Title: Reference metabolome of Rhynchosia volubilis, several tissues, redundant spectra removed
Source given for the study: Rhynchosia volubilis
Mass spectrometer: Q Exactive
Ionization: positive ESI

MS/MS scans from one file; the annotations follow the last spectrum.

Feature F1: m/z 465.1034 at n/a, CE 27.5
strong (>30%): 345.0608 [C17H13O8+ (loss of C4H8O4)] 465.1027 [precursor] 315.0501 [C16H11O7+ (loss of C5H10O5)] 447.0923 [C21H19O11+ (loss of H2O)] 316.0579 [C16H12O7+•] 429.0824 [C21H17O10+ (loss of 2 H2O)]
medium (5-30%): 369.0608 [C19H13O8+ (loss of C2H8O4)] 303.1200 399.0714 [C20H15O9+ (loss of CH6O3)] 153.0186 [C7H5O4+] 329.0655 [C17H13O7+ (loss of C4H8O5)] 355.0814 [C19H15O7+ (loss of C2H6O5)] 243.0883 151.0391 [C8H7O3+] 195.0294 [C9H7O5+] 327.0506 [C17H11O7+ (loss of C4H10O5)] 303.0513 [C15H11O7+ (loss of C6H10O5)] 85.0291 [C4H5O2+] 378.1537 411.0716 [C21H15O9+ (loss of 3 H2O)] 244.0954 [C11H16O6+•] 447.1794 167.0341 [C8H7O4+] 274.1310 133.0289 [C8H5O2+] 179.0341 [C9H7O4+] 375.0718 [C18H15O9+ (loss of C3H6O3)] 217.0499 [C12H9O4+]
Feature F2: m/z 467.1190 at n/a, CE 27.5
strong (>30%): 137.0235 [C7H5O3+]
medium (5-30%): 153.0547 [C8H9O3+] 195.0289 [C9H7O5+] 219.0291 [C11H7O5+] 179.0340 [C9H7O4+] 329.0656 [C17H13O7+ (loss of C4H10O5)] 165.0186 [C8H5O4+] 68.9979 [C3HO2+] 123.0444 [C7H7O2+] 153.0187 [C7H5O4+] 297.0603 [C13H13O8+ (loss of C8H10O4)] 299.0558 [C16H11O6+ (loss of C5H12O6)] 177.0186 [C9H5O4+] 85.0290 [C4H5O2+] 151.0392 [C8H7O3+] 383.0758 [C20H15O8+ (loss of CH8O4)] 191.0340 [C10H7O4+] 205.0497 [C11H9O4+] 311.0553 261.0398 [C13H9O6+] 193.0498 [C10H9O4+] 249.0394 [C12H9O6+] 163.0391 [C9H7O3+] 431.0962 147.0445 [C9H7O2+] 305.1030 [C16H17O6+ (loss of C5H6O6)] 279.0511 [C13H11O7+ (loss of C8H12O5)] 165.0547 [C9H9O3+]
Feature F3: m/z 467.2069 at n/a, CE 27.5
strong (>30%): 161.0599 [C10H9O2+]
medium (5-30%): 133.0650 [C9H9O+] 121.0651 [C8H9O+] 315.1228 [C18H19O5+ (loss of C9H12O2)] 219.1379 [C14H19O2+] 135.0805 [C9H11O+] 333.1328 [C18H21O6+ (loss of C9H10O)] 259.0605 [C14H11O5+] 105.0704 [C8H9+]
weak (<5%): 247.0604 [C13H11O5+] 175.1118 [C12H15O+] 79.0550 [C6H7+] 271.0962 [C16H15O4+ (loss of C11H16O3)] 163.0755 [C10H11O2+] 203.1066 [C13H15O2+] 247.1334 [C15H19O3+] 69.0707 203.0706 393.1332 157.1012 297.1121 405.1696 289.1073 91.0548 201.1279 265.1433 423.1809 93.0705
Feature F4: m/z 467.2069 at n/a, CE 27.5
strong (>30%): 161.0600 [C10H9O2+]
medium (5-30%): 133.0650 [C9H9O+] 121.0652 [C8H9O+] 315.1228 [C18H19O5+ (loss of C9H12O2)] 333.1332 [C18H21O6+ (loss of C9H10O)] 219.1377 [C14H19O2+] 203.1066 [C13H15O2+]
weak (<5%): 271.0965 [C16H15O4+ (loss of C11H16O3)] 105.0704 [C8H9+] 247.1334 [C15H19O3+] 289.1072 [C16H17O5+ (loss of C11H14O2)] 247.0606 [C13H11O5+] 423.1815 [C25H27O6+ (loss of C2H4O)] 131.0858 [C10H11+] 175.1126 69.0707 79.0550 135.0806 173.1328 265.1440 157.1011 93.0706 119.0858 91.0549 107.0860 203.0701 405.1693 103.0549
Feature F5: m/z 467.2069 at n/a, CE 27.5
strong (>30%): 161.0601 [C10H9O2+] 315.1229 [C18H19O5+ (loss of C9H12O2)] 133.0651 [C9H9O+]
medium (5-30%): 201.1277 [C14H17O+] 333.1337 [C18H21O6+ (loss of C9H10O)] 297.1124 [C18H17O4+ (loss of C9H14O3)] 121.0652 [C8H9O+] 131.0859 [C10H11+] 247.1336 [C15H19O3+] 219.1385 [C14H19O2+] 229.1229 [C15H17O2+] 173.1328 [C13H17+] 449.1973 [C27H29O6+ (loss of H2O)] 159.0807 [C11H11O+] 135.0806 [C9H11O+] 265.1439 [C15H21O4+] 105.0703 [C8H9+] 205.0860 [C12H13O3+] 91.0550 [C7H7+] 161.1327 [C12H17+] 69.0708 [C5H9+] 273.0750 119.0860 [C9H11+] 157.1015 [C12H13+] 145.1015 [C11H13+] 175.1118 [C12H15O+] 187.0761 [C12H11O2+] 191.1442 [C13H19O+]

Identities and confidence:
F1 (465.1034): The ion is best explained as C21H21O12+.
F2 (467.1190): C21H23O12+; most likely C21H22O12 as [M+H]+. No structure assigned. Estimated probability 0.96.
F3 (467.2069): Composition C27H31O7+; not identified further.
F4 (467.2069): Composition C27H31O7+; not identified further.
F5 (467.2069): Composition C27H31O7+; not identified further.
